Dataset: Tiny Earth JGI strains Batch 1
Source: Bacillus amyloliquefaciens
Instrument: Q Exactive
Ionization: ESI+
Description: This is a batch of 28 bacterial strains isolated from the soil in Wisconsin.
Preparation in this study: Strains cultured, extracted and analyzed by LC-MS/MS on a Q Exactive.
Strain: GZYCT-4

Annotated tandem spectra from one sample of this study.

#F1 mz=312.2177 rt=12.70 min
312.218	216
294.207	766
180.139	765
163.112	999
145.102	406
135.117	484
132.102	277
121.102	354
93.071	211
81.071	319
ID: Ion formula C17H30NO4+; adduct and structure open. Confidence 0.99.
Fragment ions: m/z 81.071 C6H9+; m/z 93.071 C7H9+; m/z 121.102 C9H13+; m/z 132.102 C6H14NO2+; m/z 135.117 C10H15+; m/z 145.102 C11H13+; m/z 163.112 C11H15O+; m/z 180.139 C11H18NO+; m/z 294.207 C17H28NO3+ (H2O lost); m/z 312.218 C17H30NO4+ (precursor)

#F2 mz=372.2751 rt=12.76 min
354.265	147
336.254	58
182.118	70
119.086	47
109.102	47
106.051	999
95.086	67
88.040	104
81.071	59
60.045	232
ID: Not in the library, but it fragments like 3-hydroxyhexadecanoyl serine (CCCCCCCCCCCCCC(O)CC(=O)NC(CO)C(=O)O) offset by +12.0000 = +C. 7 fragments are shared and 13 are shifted. So [M+H]+ of C20H37NO5. The formula is firmer than the structure.
Fragment ions: m/z 60.045 C2H6NO+; m/z 81.071 C6H9+; m/z 88.040 C3H6NO2+; m/z 95.086 C7H11+; m/z 106.051 C3H8NO3+; m/z 109.102 C8H13+; m/z 119.086 C9H11+; m/z 336.254 C20H34NO3+ (2 H2O lost); m/z 354.265 C20H36NO4+ (H2O lost)

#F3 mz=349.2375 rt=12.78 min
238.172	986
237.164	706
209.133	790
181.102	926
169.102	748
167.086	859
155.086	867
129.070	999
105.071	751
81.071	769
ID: Ion formula C21H33O4+; adduct and structure open. Confidence 0.97.
Fragment ions: m/z 81.071 C6H9+; m/z 105.071 C8H9+; m/z 129.070 C10H9+; m/z 155.086 C12H11+; m/z 167.086 C13H11+; m/z 169.102 C13H13+; m/z 181.102 C14H13+; m/z 237.164 C18H21+; m/z 238.172 C18H22+•

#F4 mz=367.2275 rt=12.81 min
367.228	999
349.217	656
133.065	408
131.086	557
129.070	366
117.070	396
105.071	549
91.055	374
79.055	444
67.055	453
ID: Level 3: related to the [M+H-2H2O]+ ion of Iloprost, CC#CCC(C)C(O)C=CC1C(O)CC2CC(=CCCCC(=O)O)CC21, with +C2H2O (+42.0106 Da). 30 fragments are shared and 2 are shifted. Ion formula C24H31O3+. The scaffold is a hypothesis.
Fragment ions: m/z 67.055 C5H7+; m/z 79.055 C6H7+; m/z 91.055 C7H7+; m/z 105.071 C8H9+; m/z 117.070 C9H9+; m/z 129.070 C10H9+; m/z 131.086 C10H11+; m/z 133.065 C9H9O+; m/z 349.217 C24H29O2+ (H2O lost); m/z 367.228 C24H31O3+ (precursor)

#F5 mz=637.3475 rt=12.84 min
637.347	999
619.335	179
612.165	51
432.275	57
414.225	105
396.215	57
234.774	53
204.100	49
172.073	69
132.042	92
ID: Unknown.

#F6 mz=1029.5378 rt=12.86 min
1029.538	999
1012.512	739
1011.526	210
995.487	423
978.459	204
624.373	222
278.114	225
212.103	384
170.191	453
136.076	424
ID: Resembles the [M+H]+ spectrum of Iturin A-4 (CC(C)CCCCCCCCCC1CC(=O)NC(CC(N)=O)C(=O)NC(Cc2ccc(O)cc2)C(=O)NC(CC(N)=O)C(=O)NC(CCC(N)=O)C(=O)N2CCCC2C(=O)NC(CC(N)=O)C(=O)NC(CO)C(=O)N1, m/z 1057.5677); the precursor differs by -C2H4. 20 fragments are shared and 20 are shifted. So [M+H]+ of C47H72N12O14. Reads as C2H4 fewer (chain two carbons shorter). The link is tentative.
Fragment ions: m/z 136.076 C8H10NO+; m/z 170.191 C11H24N+; m/z 212.103 C9H14N3O3+; m/z 278.114 C13H16N3O4+; m/z 1012.512 C47H70N11O14+ (NH3 lost); m/z 1029.538 C47H73N12O14+ (precursor)

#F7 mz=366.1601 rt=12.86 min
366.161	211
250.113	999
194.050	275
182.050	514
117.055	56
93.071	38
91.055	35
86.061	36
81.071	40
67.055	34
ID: Likely formula C16H23N5O3S ([M+H]+, ion C16H24N5O3S+). Class: Purine nucleosides. Confidence 0.92.
Possible structures for C16H23N5O3S [M+H]+ (probability): CSc1nc(NCC=C(C)C)c2ncn(C3CC(O)C(CO)O3)c2n1 (in silico) (19%); other (81%)
Fragment ions: m/z 81.071 C6H9+; m/z 117.055 C5H9O3+; m/z 182.050 C6H8N5S+; m/z 194.050 C7H8N5S+; m/z 250.113 C11H16N5S+; m/z 366.161 C16H24N5O3S+ (precursor)

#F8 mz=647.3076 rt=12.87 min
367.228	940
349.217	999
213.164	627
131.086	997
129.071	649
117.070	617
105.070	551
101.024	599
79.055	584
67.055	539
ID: Ion formula C34H47O12+; adduct and structure open. Confidence 0.96.
Fragment ions: m/z 67.055 C5H7+; m/z 79.055 C6H7+; m/z 101.024 C4H5O3+; m/z 105.070 C8H9+; m/z 117.070 C9H9+; m/z 129.071 C10H9+; m/z 131.086 C10H11+; m/z 213.164 C16H21+; m/z 349.217 C24H29O2+; m/z 367.228 C24H31O3+

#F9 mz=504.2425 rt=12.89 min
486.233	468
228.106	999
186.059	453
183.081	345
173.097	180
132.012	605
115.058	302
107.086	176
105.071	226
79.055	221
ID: Formula only (level 4): ion C27H38NO6S+; adduct uncertain.
Fragment ions: m/z 79.055 C6H7+; m/z 105.071 C8H9+; m/z 107.086 C8H11+; m/z 115.058 C6H11S+; m/z 132.012 C4H6NO2S+; m/z 173.097 C12H13O+; m/z 183.081 C13H11O+; m/z 186.059 C8H12NO2S+; m/z 228.106 C11H18NO2S+; m/z 486.233 C27H36NO5S+ (H2O lost)

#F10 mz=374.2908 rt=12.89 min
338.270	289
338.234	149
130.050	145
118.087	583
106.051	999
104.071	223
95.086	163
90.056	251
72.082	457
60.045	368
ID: Likely formula C20H39NO5 ([M+H]+, ion C20H40NO5+). Class: Carboxylic acids and derivatives. Confidence 0.99.
Possible structures for C20H39NO5 [M+H]+ (probability): CCCCCCCCCCCCCCC(O)CC(=O)NC(CO)C(=O)O (in silico) (13%); other (87%)
Fragment ions: m/z 60.045 C2H6NO+; m/z 72.082 C4H10N+; m/z 90.056 C3H8NO2+; m/z 95.086 C7H11+; m/z 104.071 C4H10NO2+; m/z 106.051 C3H8NO3+; m/z 118.087 C5H12NO2+; m/z 130.050 C5H8NO3+; m/z 338.270 C20H36NO3+ (2 H2O lost)

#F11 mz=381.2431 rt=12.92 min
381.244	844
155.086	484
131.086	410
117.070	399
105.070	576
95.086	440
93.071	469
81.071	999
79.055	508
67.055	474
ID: Ion formula C25H33O3+; adduct and structure open. Confidence 1.00.
Fragment ions: m/z 67.055 C5H7+; m/z 79.055 C6H7+; m/z 81.071 C6H9+; m/z 93.071 C7H9+; m/z 95.086 C7H11+; m/z 105.070 C8H9+; m/z 117.070 C9H9+; m/z 131.086 C10H11+; m/z 155.086 C12H11+; m/z 381.244 C25H33O3+ (precursor)

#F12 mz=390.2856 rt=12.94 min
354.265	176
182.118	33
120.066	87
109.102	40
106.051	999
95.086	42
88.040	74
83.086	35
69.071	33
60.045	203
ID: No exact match. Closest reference: 3-hydroxyhexadecanoyl serine, CCCCCCCCCCCCCC(O)CC(=O)NC(CO)C(=O)O ([M+H]+ 360.2744), shifted by +30.0106 (+CH2O). (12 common, 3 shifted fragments) So [M+H]+ of C20H39NO6. The formula is firmer than the structure.
Fragment ions: m/z 60.045 C2H6NO+; m/z 69.071 C5H9+; m/z 83.086 C6H11+; m/z 88.040 C3H6NO2+; m/z 95.086 C7H11+; m/z 106.051 C3H8NO3+; m/z 109.102 C8H13+; m/z 354.265 C20H36NO4+ (2 H2O lost)

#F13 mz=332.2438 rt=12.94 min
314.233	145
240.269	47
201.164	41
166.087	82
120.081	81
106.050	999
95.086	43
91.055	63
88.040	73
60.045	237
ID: Likely formula C17H33NO5 ([M+H]+, ion C17H34NO5+). Confidence 0.96.
Fragment ions: m/z 60.045 C2H6NO+; m/z 88.040 C3H6NO2+; m/z 91.055 C7H7+; m/z 95.086 C7H11+; m/z 106.050 C3H8NO3+; m/z 120.081 C8H10N+; m/z 166.087 C9H12NO2+; m/z 201.164 C15H21+; m/z 314.233 C17H32NO4+ (H2O lost)

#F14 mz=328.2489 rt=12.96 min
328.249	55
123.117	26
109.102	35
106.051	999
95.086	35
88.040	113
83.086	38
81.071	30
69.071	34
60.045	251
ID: Ion formula C18H34NO4+; adduct and structure open. Class: Carboxylic acids and derivatives. Confidence 1.00.
Fragment ions: m/z 60.045 C2H6NO+; m/z 88.040 C3H6NO2+; m/z 106.051 C3H8NO3+; m/z 328.249 C18H34NO4+ (precursor)

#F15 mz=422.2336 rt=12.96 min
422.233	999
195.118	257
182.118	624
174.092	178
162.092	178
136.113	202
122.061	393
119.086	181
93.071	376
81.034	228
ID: Ion formula probably C26H32NO4+. Confidence 0.83.
Fragment ions: m/z 81.034 C5H5O+; m/z 93.071 C7H9+; m/z 119.086 C9H11+; m/z 122.061 C7H8NO+; m/z 136.113 C9H14N+; m/z 162.092 C10H12NO+; m/z 174.092 C11H12NO+; m/z 182.118 C10H16NO2+; m/z 195.118 C15H15+; m/z 422.233 C26H32NO4+ (precursor)

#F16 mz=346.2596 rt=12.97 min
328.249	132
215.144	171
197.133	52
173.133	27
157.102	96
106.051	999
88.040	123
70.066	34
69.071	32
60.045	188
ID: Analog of 3-hydroxyhexadecanoyl serine (CCCCCCCCCCCCCC(O)CC(=O)NC(CO)C(=O)O); mass difference -14.0157, -CH2. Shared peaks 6, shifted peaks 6. Likely C18H35NO5, observed as [M+H]+. Probably one CH2 fewer (demethylated form or lower homolog); the site is not known. The link is tentative.
Fragment ions: m/z 60.045 C2H6NO+; m/z 69.071 C5H9+; m/z 88.040 C3H6NO2+; m/z 106.051 C3H8NO3+; m/z 328.249 C18H34NO4+ (H2O lost)

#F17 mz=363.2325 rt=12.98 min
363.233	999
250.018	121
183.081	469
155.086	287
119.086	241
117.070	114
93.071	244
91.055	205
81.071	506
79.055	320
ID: Ion formula probably C25H31O2+. Confidence 0.78.
Fragment ions: m/z 79.055 C6H7+; m/z 81.071 C6H9+; m/z 91.055 C7H7+; m/z 93.071 C7H9+; m/z 117.070 C9H9+; m/z 119.086 C9H11+; m/z 155.086 C12H11+; m/z 183.081 C13H11O+; m/z 363.233 C25H31O2+ (precursor)

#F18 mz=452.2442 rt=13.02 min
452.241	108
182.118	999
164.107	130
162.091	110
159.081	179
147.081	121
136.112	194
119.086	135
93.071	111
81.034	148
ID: Ion formula probably C27H34NO5+. Confidence 0.58.
Fragment ions: m/z 81.034 C5H5O+; m/z 93.071 C7H9+; m/z 119.086 C9H11+; m/z 136.112 C9H14N+; m/z 147.081 C10H11O+; m/z 159.081 C11H11O+; m/z 162.091 C10H12NO+; m/z 164.107 C10H14NO+; m/z 182.118 C10H16NO2+; m/z 452.241 C27H34NO5+ (precursor)

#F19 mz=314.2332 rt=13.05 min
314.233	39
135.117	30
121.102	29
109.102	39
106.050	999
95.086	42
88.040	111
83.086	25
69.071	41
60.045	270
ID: Ion formula C17H32NO4+; adduct and structure open. Class: Carboxylic acids and derivatives. Confidence 0.99.
Fragment ions: m/z 60.045 C2H6NO+; m/z 69.071 C5H9+; m/z 88.040 C3H6NO2+; m/z 95.086 C7H11+; m/z 106.050 C3H8NO3+; m/z 314.233 C17H32NO4+ (precursor)

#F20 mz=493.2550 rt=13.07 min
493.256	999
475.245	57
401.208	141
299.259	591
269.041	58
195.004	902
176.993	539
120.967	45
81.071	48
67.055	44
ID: Lipid LPG 15:0 (C21H43O9P, [M+Na]+); chains and positions are not fixed. Confidence 0.92.
Fragment ions: m/z 67.055 C5H7+; m/z 81.071 C6H9+; m/z 176.993 C3H7NaO5P+; m/z 195.004 C3H9NaO6P+; m/z 269.041 C6H15NaO8P+; m/z 299.259 C18H35O3+; m/z 401.208 C18H35NaO6P+ (C3H8O3 lost); m/z 475.245 C21H41NaO8P+ (H2O lost); m/z 493.256 C21H43NaO9P+ (precursor)

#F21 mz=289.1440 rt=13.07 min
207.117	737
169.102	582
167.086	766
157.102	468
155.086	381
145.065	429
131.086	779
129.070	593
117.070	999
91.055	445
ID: Ion formula C17H21O4+; adduct and structure open. Confidence 1.00.
Fragment ions: m/z 91.055 C7H7+; m/z 117.070 C9H9+; m/z 129.070 C10H9+; m/z 131.086 C10H11+; m/z 145.065 C10H9O+; m/z 155.086 C12H11+; m/z 157.102 C12H13+; m/z 167.086 C13H11+; m/z 169.102 C13H13+; m/z 207.117 C16H15+ (CH6O4 lost)

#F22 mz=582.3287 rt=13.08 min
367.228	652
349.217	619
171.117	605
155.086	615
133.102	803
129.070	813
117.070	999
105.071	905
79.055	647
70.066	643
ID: Ion formula C30H48NO10+; adduct and structure open. Confidence 0.97.
Fragment ions: m/z 79.055 C6H7+; m/z 105.071 C8H9+; m/z 117.070 C9H9+; m/z 129.070 C10H9+; m/z 133.102 C10H13+; m/z 155.086 C12H11+; m/z 171.117 C13H15+

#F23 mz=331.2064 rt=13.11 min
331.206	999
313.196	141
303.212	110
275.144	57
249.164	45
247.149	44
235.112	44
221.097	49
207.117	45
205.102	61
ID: Level 4: C24H27O+.
Fragment ions: m/z 205.102 C16H13+; m/z 207.117 C16H15+; m/z 221.097 C16H13O+; m/z 235.112 C17H15O+ (C7H12 lost); m/z 247.149 C19H19+ (C5H8O lost); m/z 249.164 C19H21+ (C5H6O lost); m/z 275.144 C20H19O+ (C4H8 lost); m/z 303.212 C23H27+ (CO lost); m/z 313.196 C24H25+ (H2O lost); m/z 331.206 C24H27O+ (precursor)

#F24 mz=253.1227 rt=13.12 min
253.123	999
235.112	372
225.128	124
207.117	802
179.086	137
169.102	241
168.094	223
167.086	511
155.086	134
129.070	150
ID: Ion formula C17H17O2+; adduct and structure open. Confidence 0.99.
Fragment ions: m/z 129.070 C10H9+; m/z 155.086 C12H11+ (C5H6O2 lost); m/z 167.086 C13H11+ (C4H6O2 lost); m/z 168.094 C13H12+•; m/z 169.102 C13H13+ (C4H4O2 lost); m/z 179.086 C14H11+ (C3H6O2 lost); m/z 207.117 C16H15+ (CH2O2 lost); m/z 225.128 C16H17O+ (CO lost); m/z 235.112 C17H15O+ (H2O lost); m/z 253.123 C17H17O2+ (precursor)

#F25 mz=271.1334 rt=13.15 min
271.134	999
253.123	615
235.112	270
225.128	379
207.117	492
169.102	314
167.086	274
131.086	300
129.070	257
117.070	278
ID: Ion formula C17H19O3+; adduct and structure open. Confidence 1.00.
Fragment ions: m/z 117.070 C9H9+; m/z 129.070 C10H9+; m/z 131.086 C10H11+; m/z 167.086 C13H11+; m/z 169.102 C13H13+; m/z 207.117 C16H15+ (CH2O2 + H2O lost); m/z 225.128 C16H17O+ (CH2O2 lost); m/z 235.112 C17H15O+ (2 H2O lost); m/z 253.123 C17H17O2+ (H2O lost); m/z 271.134 C17H19O3+ (precursor)

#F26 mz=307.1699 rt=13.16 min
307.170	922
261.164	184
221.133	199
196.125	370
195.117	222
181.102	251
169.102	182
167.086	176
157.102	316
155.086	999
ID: Ion formula C21H23O2+; adduct and structure open. Confidence 1.00.
Fragment ions: m/z 155.086 C12H11+; m/z 157.102 C12H13+; m/z 167.086 C13H11+; m/z 169.102 C13H13+; m/z 181.102 C14H13+; m/z 195.117 C15H15+; m/z 196.125 C15H16+•; m/z 221.133 C17H17+ (C4H6O2 lost); m/z 261.164 C20H21+ (CH2O2 lost); m/z 307.170 C21H23O2+ (precursor)

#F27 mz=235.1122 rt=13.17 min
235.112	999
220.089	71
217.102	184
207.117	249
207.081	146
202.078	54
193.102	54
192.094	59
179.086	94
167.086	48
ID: Ion formula C17H15O+; adduct and structure open. Confidence 0.98. Co-elutes with F24, which gives this ion as a fragment: possibly formed in the source.
Fragment ions: m/z 167.086 C13H11+ (C4H4O lost); m/z 179.086 C14H11+ (C3H4O lost); m/z 192.094 C15H12+•; m/z 193.102 C15H13+ (C2H2O lost); m/z 202.078 C16H10+•; m/z 207.081 C15H11O+ (C2H4 lost); m/z 207.117 C16H15+ (CO lost); m/z 217.102 C17H13+ (H2O lost); m/z 220.089 C16H12O+•; m/z 235.112 C17H15O+ (precursor)

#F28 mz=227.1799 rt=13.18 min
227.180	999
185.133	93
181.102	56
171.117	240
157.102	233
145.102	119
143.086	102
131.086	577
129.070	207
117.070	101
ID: Ion formula C17H23+; adduct and structure open. Confidence 1.00.
Fragment ions: m/z 117.070 C9H9+; m/z 129.070 C10H9+ (C7H14 lost); m/z 131.086 C10H11+ (C7H12 lost); m/z 143.086 C11H11+ (C6H12 lost); m/z 145.102 C11H13+ (C6H10 lost); m/z 157.102 C12H13+ (C5H10 lost); m/z 171.117 C13H15+ (C4H8 lost); m/z 185.133 C14H17+ (C3H6 lost); m/z 227.180 C17H23+ (precursor)

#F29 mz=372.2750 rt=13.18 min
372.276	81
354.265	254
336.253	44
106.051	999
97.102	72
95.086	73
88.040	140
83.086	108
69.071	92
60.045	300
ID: Level 3: related to the [M+H]+ ion of 3-hydroxyhexadecanoyl serine, CCCCCCCCCCCCCC(O)CC(=O)NC(CO)C(=O)O, with +C (+12.0000 Da). 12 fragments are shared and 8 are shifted. That gives C20H37NO5 ([M+H]+). The link is tentative.
Fragment ions: m/z 60.045 C2H6NO+; m/z 69.071 C5H9+; m/z 83.086 C6H11+; m/z 88.040 C3H6NO2+; m/z 95.086 C7H11+; m/z 97.102 C7H13+; m/z 106.051 C3H8NO3+; m/z 354.265 C20H36NO4+ (H2O lost); m/z 372.276 C20H38NO5+ (precursor)

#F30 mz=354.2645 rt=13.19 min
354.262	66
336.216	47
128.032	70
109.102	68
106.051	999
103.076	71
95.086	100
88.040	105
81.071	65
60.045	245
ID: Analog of FA 15:1 amide of serine; mass difference +26.0157, +C2H2. (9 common, 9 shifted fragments) So [M+H]+ of C20H35NO4. Probably C2H2 more (two carbons and a double bond); the site is not known. The link is tentative. Possibly an in-source product of F29.
Fragment ions: m/z 60.045 C2H6NO+; m/z 81.071 C6H9+; m/z 88.040 C3H6NO2+; m/z 95.086 C7H11+; m/z 106.051 C3H8NO3+; m/z 109.102 C8H13+; m/z 354.262 C20H36NO4+ (precursor)

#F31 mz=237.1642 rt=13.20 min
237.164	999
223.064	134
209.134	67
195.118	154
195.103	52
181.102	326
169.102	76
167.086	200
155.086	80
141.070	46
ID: Ion formula C18H21+; adduct and structure open. Confidence 1.00.
Fragment ions: m/z 141.070 C11H9+ (C7H12 lost); m/z 155.086 C12H11+ (C6H10 lost); m/z 167.086 C13H11+ (C5H10 lost); m/z 169.102 C13H13+ (C5H8 lost); m/z 181.102 C14H13+ (C4H8 lost); m/z 195.118 C15H15+ (C3H6 lost); m/z 209.134 C16H17+ (C2H4 lost); m/z 237.164 C18H21+ (precursor)

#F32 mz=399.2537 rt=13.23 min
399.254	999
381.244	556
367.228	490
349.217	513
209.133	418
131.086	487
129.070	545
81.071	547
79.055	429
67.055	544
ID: Ion formula C25H35O4+; adduct and structure open. Confidence 1.00.
Possible structures for C25H36O5 [M+H-H2O]+ (probability): Remiprostol, COC(=O)CCC=CCCC1C(=O)CC(O)C1C=CCC(C)(O)C=CC1=CCCC1 (20%); other (80%)
Fragment ions: m/z 67.055 C5H7+; m/z 79.055 C6H7+; m/z 81.071 C6H9+; m/z 129.070 C10H9+; m/z 131.086 C10H11+; m/z 209.133 C16H17+; m/z 349.217 C24H29O2+ (CH6O2 lost); m/z 367.228 C24H31O3+ (CH4O lost); m/z 381.244 C25H33O3+ (H2O lost); m/z 399.254 C25H35O4+ (precursor)

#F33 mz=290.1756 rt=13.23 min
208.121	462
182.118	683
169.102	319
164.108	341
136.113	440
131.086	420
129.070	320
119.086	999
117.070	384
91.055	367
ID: Ion formula C17H24NO3+; adduct and structure open. Confidence 0.99.
Fragment ions: m/z 91.055 C7H7+; m/z 117.070 C9H9+; m/z 119.086 C9H11+; m/z 129.070 C10H9+; m/z 131.086 C10H11+; m/z 136.113 C9H14N+; m/z 164.108 C10H14NO+; m/z 169.102 C13H13+; m/z 182.118 C10H16NO2+

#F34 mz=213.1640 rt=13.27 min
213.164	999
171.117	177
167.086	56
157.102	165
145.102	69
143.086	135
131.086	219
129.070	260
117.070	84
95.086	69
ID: Ion formula C16H21+; adduct and structure open. Confidence 1.00.
Fragment ions: m/z 95.086 C7H11+; m/z 117.070 C9H9+ (C7H12 lost); m/z 129.070 C10H9+ (C6H12 lost); m/z 131.086 C10H11+ (C6H10 lost); m/z 143.086 C11H11+ (C5H10 lost); m/z 145.102 C11H13+ (C5H8 lost); m/z 157.102 C12H13+ (C4H8 lost); m/z 171.117 C13H15+ (C3H6 lost); m/z 213.164 C16H21+ (precursor)

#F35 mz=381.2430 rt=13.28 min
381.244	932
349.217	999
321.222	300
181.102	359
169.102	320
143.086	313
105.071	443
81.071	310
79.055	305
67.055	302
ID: Ion formula C25H33O3+; adduct and structure open. Confidence 0.99.
Fragment ions: m/z 67.055 C5H7+; m/z 79.055 C6H7+; m/z 81.071 C6H9+; m/z 105.071 C8H9+; m/z 143.086 C11H11+; m/z 169.102 C13H13+; m/z 181.102 C14H13+; m/z 321.222 C23H29O+ (C2H4O2 lost); m/z 349.217 C24H29O2+ (CH4O lost); m/z 381.244 C25H33O3+ (precursor)

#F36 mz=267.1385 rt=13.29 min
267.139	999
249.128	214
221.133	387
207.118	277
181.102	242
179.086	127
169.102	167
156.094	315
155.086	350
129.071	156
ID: Ion formula C18H19O2+; adduct and structure open. Confidence 0.99.
Fragment ions: m/z 129.071 C10H9+; m/z 155.086 C12H11+; m/z 156.094 C12H12+•; m/z 169.102 C13H13+ (C5H6O2 lost); m/z 179.086 C14H11+ (C4H8O2 lost); m/z 181.102 C14H13+ (C4H6O2 lost); m/z 207.118 C16H15+ (C2H4O2 lost); m/z 221.133 C17H17+ (CH2O2 lost); m/z 249.128 C18H17O+ (H2O lost); m/z 267.139 C18H19O2+ (precursor)

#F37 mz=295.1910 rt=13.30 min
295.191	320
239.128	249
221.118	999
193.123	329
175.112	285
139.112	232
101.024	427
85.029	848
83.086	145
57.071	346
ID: Likely formula C17H26O4 ([M+H]+, ion C17H27O4+). Confidence 0.88.
Fragment ions: m/z 57.071 C4H9+; m/z 83.086 C6H11+; m/z 85.029 C4H5O2+; m/z 101.024 C4H5O3+; m/z 139.112 C9H15O+; m/z 175.112 C12H15O+; m/z 193.123 C12H17O2+; m/z 221.118 C13H17O3+ (C4H10O lost); m/z 239.128 C13H19O4+ (C4H8 lost); m/z 295.191 C17H27O4+ (precursor)

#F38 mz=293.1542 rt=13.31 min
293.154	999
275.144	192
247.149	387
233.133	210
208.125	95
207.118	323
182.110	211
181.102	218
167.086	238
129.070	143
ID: Ion formula C20H21O2+; adduct and structure open. Confidence 1.00.
Fragment ions: m/z 129.070 C10H9+; m/z 167.086 C13H11+; m/z 181.102 C14H13+; m/z 182.110 C14H14+•; m/z 207.118 C16H15+ (C4H6O2 lost); m/z 208.125 C16H16+•; m/z 233.133 C18H17+ (C2H4O2 lost); m/z 247.149 C19H19+ (CH2O2 lost); m/z 275.144 C20H19O+ (H2O lost); m/z 293.154 C20H21O2+ (precursor)
